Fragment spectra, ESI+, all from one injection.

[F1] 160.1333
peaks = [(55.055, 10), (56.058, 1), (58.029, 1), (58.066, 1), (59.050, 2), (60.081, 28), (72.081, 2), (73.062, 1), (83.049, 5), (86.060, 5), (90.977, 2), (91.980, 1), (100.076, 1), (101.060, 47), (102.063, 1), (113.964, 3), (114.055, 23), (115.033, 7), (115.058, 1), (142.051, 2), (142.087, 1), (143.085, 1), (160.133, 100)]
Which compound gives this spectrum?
The ion is C8H18NO2+. RT = 19 s.
Peak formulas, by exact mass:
160.133 precursor
101.060 C5H9O2+ (loss of C3H9N)
86.060 C4H8NO+ (loss of C4H10O)
83.049 C5H7O+ (loss of C3H11NO)
60.081 C3H10N+
55.055 C4H7+

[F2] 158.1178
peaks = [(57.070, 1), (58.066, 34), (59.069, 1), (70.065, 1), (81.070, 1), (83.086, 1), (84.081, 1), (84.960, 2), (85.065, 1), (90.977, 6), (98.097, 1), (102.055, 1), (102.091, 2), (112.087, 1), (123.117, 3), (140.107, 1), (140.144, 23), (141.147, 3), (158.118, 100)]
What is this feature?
The ion is C8H16NO2+. RT = 21 s.
Structure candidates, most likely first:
methyl (2S)-1,1-dimethylpyrrolidin-1-ium-2-carboxylate, COC(=O)C1CCC[N+]1(C)C as [M]+ 0.21
N-(3-hydroxypropyl)-3-methylbut-2-enamide, CC(C)=CC(=O)NCCCO as [M+H]+ 0.04
N-(3-hydroxypropyl)-2-methylbut-2-enamide, CC=C(C)C(=O)NCCCO as [M+H]+ 0.04
something else 0.71
Peak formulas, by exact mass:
158.118 precursor
102.091 C5H12NO+ (loss of C3H4O)
84.081 C5H10N+ (loss of C3H6O2)
58.066 C3H8N+

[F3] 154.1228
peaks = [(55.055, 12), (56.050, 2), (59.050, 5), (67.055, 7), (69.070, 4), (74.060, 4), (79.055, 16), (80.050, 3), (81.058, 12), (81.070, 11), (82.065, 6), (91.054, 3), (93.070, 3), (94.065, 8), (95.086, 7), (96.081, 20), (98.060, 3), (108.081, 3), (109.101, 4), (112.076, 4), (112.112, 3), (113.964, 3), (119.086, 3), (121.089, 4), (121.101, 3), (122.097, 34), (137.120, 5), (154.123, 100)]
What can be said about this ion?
The ion is C9H16NO+. RT = 21 s.
Peak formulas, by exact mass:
154.123 precursor
122.097 C8H12N+ (loss of CH4O)
121.089 C8H11N+•
119.086 C9H11+ (loss of H2O + NH3)
112.112 C7H14N+ (loss of C2H2O)
112.076 C6H10NO+ (loss of C3H6)
109.101 C8H13+ (loss of CH3NO)
108.081 C7H10N+ (loss of C2H6O)
98.060 C5H8NO+ (loss of C4H8)
96.081 C6H10N+ (loss of C3H6O)
95.086 C7H11+ (loss of C2H5NO)
94.065 C6H8N+ (loss of C3H8O)
93.070 C7H9+ (loss of C2H7NO)
91.054 C7H7+ (loss of C2H9NO)
82.065 C5H8N+ (loss of C4H8O)
81.070 C6H9+ (loss of C3H7NO)
80.050 C5H6N+ (loss of C4H10O)
79.055 C6H7+ (loss of C3H9NO)
74.060 C3H8NO+ (loss of C6H8)
69.070 C5H9+ (loss of C4H7NO)
67.055 C5H7+ (loss of C4H9NO)
59.050 C3H7O+ (loss of C6H9N)
56.050 C3H6N+ (loss of C6H10O)
55.055 C4H7+ (loss of C5H9NO)

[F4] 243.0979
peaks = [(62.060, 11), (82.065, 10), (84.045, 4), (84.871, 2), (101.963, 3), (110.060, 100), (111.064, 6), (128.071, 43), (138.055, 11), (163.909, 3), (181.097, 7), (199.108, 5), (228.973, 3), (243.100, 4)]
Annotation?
The ion is C10H15N2O5+. RT = 21 s.
Peak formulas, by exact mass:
243.100 precursor
199.108 C9H15N2O3+ (loss of CO2)
181.097 C9H13N2O2+ (loss of CH2O3)
138.055 C7H8NO2+
128.071 C6H10NO2+
110.060 C6H8NO+
84.045 C4H6NO+
82.065 C5H8N+
62.060 C2H8NO+

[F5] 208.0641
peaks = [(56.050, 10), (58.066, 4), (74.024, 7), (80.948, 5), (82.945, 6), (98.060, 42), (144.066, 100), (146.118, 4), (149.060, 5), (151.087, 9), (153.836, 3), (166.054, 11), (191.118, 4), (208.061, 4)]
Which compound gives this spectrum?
Ion C7H14NO4S+, likely [M+H]+ of C7H13NO4S; structure open. Class: Carboxylic acids and derivatives. RT = 22 s.
Structure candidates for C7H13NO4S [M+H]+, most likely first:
N-Acetylmethionine sulfoxide, CC(=O)NC(CCS(C)=O)C(=O)O 0.50
something else 0.50
Peak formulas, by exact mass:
166.054 C5H12NO3S+ (loss of C2H2O)
144.066 C6H10NO3+ (loss of CH4OS)
98.060 C5H8NO+
74.024 C2H4NO2+
58.066 C3H8N+
56.050 C3H6N+

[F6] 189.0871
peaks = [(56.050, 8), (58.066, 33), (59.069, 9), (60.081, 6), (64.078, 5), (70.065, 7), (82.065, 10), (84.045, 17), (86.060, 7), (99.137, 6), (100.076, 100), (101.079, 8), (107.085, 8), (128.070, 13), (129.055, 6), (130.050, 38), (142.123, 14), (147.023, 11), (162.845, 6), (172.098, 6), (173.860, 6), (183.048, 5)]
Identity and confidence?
Ion C7H13N2O4+, likely [M+H]+ of C7H12N2O4; structure open. Class: Carboxylic acids and derivatives. RT = 22 s.
Peak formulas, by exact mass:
130.050 C5H8NO3+ (loss of C2H5NO)
129.055 C6H9O3+ (loss of CH4N2O)
128.070 C6H10NO2+ (loss of CH3NO2)
100.076 C5H10NO+ (loss of C2H3NO3)
86.060 C4H8NO+
84.045 C4H6NO+
82.065 C5H8N+
70.065 C4H8N+
60.081 C3H10N+
58.066 C3H8N+
56.050 C3H6N+

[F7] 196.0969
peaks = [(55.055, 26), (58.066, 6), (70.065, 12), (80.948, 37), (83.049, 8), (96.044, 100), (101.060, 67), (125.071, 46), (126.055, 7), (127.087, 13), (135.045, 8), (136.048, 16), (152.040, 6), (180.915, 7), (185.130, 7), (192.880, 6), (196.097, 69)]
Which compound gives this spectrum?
Ion C10H14NO3+, likely [M+H]+ of C10H13NO3; structure open. RT = 24 s.
Peak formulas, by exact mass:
196.097 precursor
135.045 C8H7O2+ (loss of C2H7NO)
126.055 C6H8NO2+ (loss of C4H6O)
101.060 C5H9O2+ (loss of C5H5NO)
96.044 C5H6NO+
83.049 C5H7O+
70.065 C4H8N+
58.066 C3H8N+
55.055 C4H7+

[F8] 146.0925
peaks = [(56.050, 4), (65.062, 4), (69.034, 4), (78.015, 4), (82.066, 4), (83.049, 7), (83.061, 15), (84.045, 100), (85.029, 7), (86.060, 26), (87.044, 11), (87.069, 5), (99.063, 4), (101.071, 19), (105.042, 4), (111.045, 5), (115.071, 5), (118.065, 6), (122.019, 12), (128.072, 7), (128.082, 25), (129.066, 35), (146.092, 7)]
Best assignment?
The ion is C5H12N3O2+. RT = 25 s.
Peak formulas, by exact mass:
146.092 precursor
129.066 C5H9N2O2+ (loss of NH3)
128.082 C5H10N3O+ (loss of H2O)
101.071 C4H9N2O+ (loss of CH3NO)
87.044 C4H7O2+ (loss of CH5N3)
86.060 C4H8NO+ (loss of CH4N2O)
85.029 C4H5O2+ (loss of CH7N3)
84.045 C4H6NO+ (loss of CH6N2O)
83.061 C4H7N2+ (loss of CH5NO2)

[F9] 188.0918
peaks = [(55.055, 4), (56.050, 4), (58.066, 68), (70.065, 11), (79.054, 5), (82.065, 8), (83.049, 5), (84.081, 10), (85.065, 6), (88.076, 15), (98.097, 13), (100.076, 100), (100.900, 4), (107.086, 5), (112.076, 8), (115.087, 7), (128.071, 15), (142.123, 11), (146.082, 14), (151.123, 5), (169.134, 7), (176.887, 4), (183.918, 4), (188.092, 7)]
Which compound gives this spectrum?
Ion C8H14NO4+, likely [M+H]+ of C8H13NO4; structure open. Class: Carboxylic acids and derivatives. RT = 25 s.
Peak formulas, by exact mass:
188.092 precursor
146.082 C6H12NO3+ (loss of C2H2O)
128.071 C6H10NO2+ (loss of C2H4O2)
112.076 C6H10NO+ (loss of C2H4O3)
100.076 C5H10NO+ (loss of C3H4O3)
98.097 C6H12N+ (loss of C2H2O4)
88.076 C4H10NO+
85.065 C5H9O+
84.081 C5H10N+
83.049 C5H7O+
82.065 C5H8N+
79.054 C6H7+
70.065 C4H8N+
58.066 C3H8N+
56.050 C3H6N+

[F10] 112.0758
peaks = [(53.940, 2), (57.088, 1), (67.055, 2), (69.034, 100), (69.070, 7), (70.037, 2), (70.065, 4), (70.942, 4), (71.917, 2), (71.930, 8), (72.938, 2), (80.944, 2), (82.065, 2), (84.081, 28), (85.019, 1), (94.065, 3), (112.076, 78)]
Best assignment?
The ion is C6H10NO+. Class: Pyrrolidines. RT = 81 s.
Peak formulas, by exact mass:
112.076 precursor
84.081 C5H10N+ (loss of CO)
70.065 C4H8N+ (loss of C2H2O)
69.070 C5H9+ (loss of HNCO)
69.034 C4H5O+ (loss of C2H5N)

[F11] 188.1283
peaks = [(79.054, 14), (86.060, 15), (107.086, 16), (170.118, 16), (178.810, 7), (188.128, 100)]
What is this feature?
Ion C9H18NO3+, likely [M+H]+ of C9H17NO3; structure open. RT = 101 s.
Structure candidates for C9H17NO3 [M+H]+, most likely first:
8-amino-7-oxononanoic acid, CC(N)C(=O)CCCCCC(=O)O 0.27
something else 0.73
Peak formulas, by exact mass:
188.128 precursor
170.118 C9H16NO2+ (loss of H2O)
107.086 C8H11+ (loss of CH7NO3)
86.060 C4H8NO+
79.054 C6H7+

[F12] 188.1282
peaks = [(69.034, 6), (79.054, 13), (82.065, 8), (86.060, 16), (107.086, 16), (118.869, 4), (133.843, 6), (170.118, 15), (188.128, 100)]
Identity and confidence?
The ion is C9H18NO3+. RT = 131 s.
Peak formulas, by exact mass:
188.128 precursor
170.118 C9H16NO2+ (loss of H2O)
107.086 C8H11+ (loss of CH7NO3)
86.060 C4H8NO+
82.065 C5H8N+
79.054 C6H7+
69.034 C4H5O+

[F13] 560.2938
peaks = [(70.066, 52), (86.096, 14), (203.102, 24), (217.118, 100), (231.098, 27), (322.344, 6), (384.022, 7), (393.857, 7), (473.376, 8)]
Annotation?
Ion C24H42N5O10+, likely [M+H]+ of C24H41N5O10; structure open. Class: Polypeptides. RT = 136 s.
Structure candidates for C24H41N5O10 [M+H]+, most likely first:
CCC(C)C(NC(=O)C(CCC(=O)O)NC(=O)C(N)C(C)O)C(=O)N1CCCC1C(=O)NC(C(=O)O)C(C)O (in silico) 0.20
something else 0.80
Peak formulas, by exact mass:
231.098 C9H15N2O5+
217.118 C9H17N2O4+
86.096 C5H12N+
70.066 C4H8N+

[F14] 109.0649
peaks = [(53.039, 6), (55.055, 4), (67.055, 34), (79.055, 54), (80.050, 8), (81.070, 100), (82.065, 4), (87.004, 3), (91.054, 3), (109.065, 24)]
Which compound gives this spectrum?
The ion is C7H9O+. RT = 143 s.
Peak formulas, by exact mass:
109.065 precursor
81.070 C6H9+ (loss of CO)
79.055 C6H7+ (loss of CH2O)
67.055 C5H7+ (loss of C2H2O)
55.055 C4H7+ (loss of C3H2O)
53.039 C4H5+ (loss of C3H4O)

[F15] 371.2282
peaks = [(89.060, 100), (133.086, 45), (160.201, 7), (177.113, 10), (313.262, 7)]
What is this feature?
Best structure, with high confidence: Octaethylene glycol, OCCOCCOCCOCCOCCOCCOCCOCCO (C16H34O9, [M+H]+). Class: Organooxygen compounds. RT = 148 s.
Structure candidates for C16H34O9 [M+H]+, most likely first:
Octaethylene glycol, OCCOCCOCCOCCOCCOCCOCCOCCO 0.91
something else 0.09
Peak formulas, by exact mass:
177.113 C8H17O4+ (piece *CCOCCOCCOCCO)
133.086 C6H13O3+ (piece *CCOCCOCCO)
89.060 C4H9O2+ (piece *CCOCCO)

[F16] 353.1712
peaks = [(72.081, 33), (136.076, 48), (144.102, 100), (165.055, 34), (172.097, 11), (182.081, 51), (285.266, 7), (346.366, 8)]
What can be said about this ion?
Ion C17H25N2O6+, likely [M+H]+ of C17H24N2O6; structure open. Class: Carboxylic acids and derivatives. RT = 156 s.
Structure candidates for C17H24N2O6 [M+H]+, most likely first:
CC(O)C(=O)NC(C(=O)NC(Cc1ccc(O)cc1)C(=O)O)C(C)C (in silico) 0.16
something else 0.84
Peak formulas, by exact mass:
182.081 C9H12NO3+
172.097 C8H14NO3+
165.055 C9H9O3+
144.102 C7H14NO2+
136.076 C8H10NO+
72.081 C4H10N+

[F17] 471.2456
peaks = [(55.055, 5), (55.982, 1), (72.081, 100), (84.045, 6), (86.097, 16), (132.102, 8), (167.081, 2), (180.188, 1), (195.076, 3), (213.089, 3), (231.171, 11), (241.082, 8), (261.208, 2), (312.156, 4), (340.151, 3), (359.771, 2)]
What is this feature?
The ion is C21H35N4O8+. RT = 172 s.
Peak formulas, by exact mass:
312.156 C14H22N3O5+
241.082 C10H13N2O5+
231.171 C11H23N2O3+
132.102 C6H14NO2+
86.097 C5H12N+
84.045 C4H6NO+
72.081 C4H10N+
55.055 C4H7+

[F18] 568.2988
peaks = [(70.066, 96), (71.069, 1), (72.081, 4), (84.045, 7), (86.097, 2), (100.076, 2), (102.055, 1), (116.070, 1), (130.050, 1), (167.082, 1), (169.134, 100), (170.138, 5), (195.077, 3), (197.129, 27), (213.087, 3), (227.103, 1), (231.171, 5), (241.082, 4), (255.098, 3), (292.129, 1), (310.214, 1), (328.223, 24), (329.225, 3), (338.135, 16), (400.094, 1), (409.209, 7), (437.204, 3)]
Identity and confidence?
Ion C26H42N5O9+, likely [M+H]+ of C26H41N5O9; structure open. Class: Polypeptides. RT = 184 s.
Structure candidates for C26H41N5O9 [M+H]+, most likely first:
CC(C)CC(NC(=O)C(NC(=O)C1CCCN1C(=O)C(CCC(=O)O)NC(=O)C1CCC(=O)N1)C(C)C)C(=O)O (in silico) 0.12
something else 0.88
Peak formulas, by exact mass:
409.209 C19H29N4O6+
338.135 C15H20N3O6+
328.223 C16H30N3O4+
231.171 C11H23N2O3+
197.129 C10H17N2O2+
169.134 C9H17N2O+
84.045 C4H6NO+
70.066 C4H8N+

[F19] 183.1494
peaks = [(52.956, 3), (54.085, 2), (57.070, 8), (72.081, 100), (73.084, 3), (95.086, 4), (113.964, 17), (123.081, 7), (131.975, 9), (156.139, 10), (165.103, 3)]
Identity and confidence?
Ion C10H19N2O+, likely [M+H]+ of C10H18N2O; structure open. RT = 198 s.
Peak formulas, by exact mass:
156.139 C9H18NO+ (loss of HCN)
123.081 C8H11O+ (loss of C2H8N2)
72.081 C4H10N+
57.070 C4H9+

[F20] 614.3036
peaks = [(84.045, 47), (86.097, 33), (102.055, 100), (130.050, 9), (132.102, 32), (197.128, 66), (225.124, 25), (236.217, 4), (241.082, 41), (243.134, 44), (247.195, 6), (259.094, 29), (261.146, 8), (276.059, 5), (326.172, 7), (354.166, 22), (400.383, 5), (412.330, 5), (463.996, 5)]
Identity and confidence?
Ion C27H44N5O11+, likely [M+H]+ of C27H43N5O11; structure open. Class: Polypeptides. RT = 201 s.
Structure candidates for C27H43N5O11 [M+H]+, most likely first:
CC(C)CC(NC(=O)C(CCC(=O)O)NC(=O)C(CCC(=O)O)NC(=O)C(CC(C)C)NC(=O)C1CCC(=O)N1)C(=O)O (in silico) 0.11
CCC(C)C(NC(=O)C(CCC(=O)O)NC(=O)C(CCC(=O)O)NC(=O)C(NC(=O)C1CCC(=O)N1)C(C)CC)C(=O)O (in silico) 0.05
something else 0.84
Peak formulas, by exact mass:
354.166 C16H24N3O6+
326.172 C15H24N3O5+
261.146 C11H21N2O5+
259.094 C10H15N2O6+
243.134 C11H19N2O4+
241.082 C10H13N2O5+
225.124 C11H17N2O3+
197.128 C10H17N2O2+
132.102 C6H14NO2+
130.050 C5H8NO3+
102.055 C4H8NO2+
86.097 C5H12N+
84.045 C4H6NO+

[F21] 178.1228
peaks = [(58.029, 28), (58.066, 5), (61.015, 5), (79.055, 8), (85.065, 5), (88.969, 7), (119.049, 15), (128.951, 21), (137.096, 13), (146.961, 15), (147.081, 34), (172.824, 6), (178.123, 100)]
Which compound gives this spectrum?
The ion is C11H16NO+. RT = 254 s.
Peak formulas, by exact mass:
178.123 precursor
147.081 C10H11O+ (loss of CH5N)
137.096 C9H13O+ (loss of C2H3N)
119.049 C8H7O+ (loss of C3H9N)
85.065 C5H9O+ (loss of C6H7N)
79.055 C6H7+ (loss of C5H9NO)
58.066 C3H8N+
58.029 C2H4NO+

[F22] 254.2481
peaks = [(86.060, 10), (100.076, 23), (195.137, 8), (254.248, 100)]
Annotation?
The ion is C16H32NO+. RT = 309 s.
Peak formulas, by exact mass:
254.248 precursor
100.076 C5H10NO+
86.060 C4H8NO+

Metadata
Organism: Pseudomonas psychrophila
Acquired on: Q Exactive
Study design: Extracts of Pseudomonas psychrophila isolates from cheese were profiled by untargeted LC-MS/MS. Some cultures were grown with added iron (3 mM Fe), alongside blanks and standard mixes.
Preparation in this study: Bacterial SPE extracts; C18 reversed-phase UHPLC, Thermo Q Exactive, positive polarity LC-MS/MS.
Run details: method: C18 RP, positive, Q Exactive; treatment: 3 mM iron added; dose: 3 mM
Title: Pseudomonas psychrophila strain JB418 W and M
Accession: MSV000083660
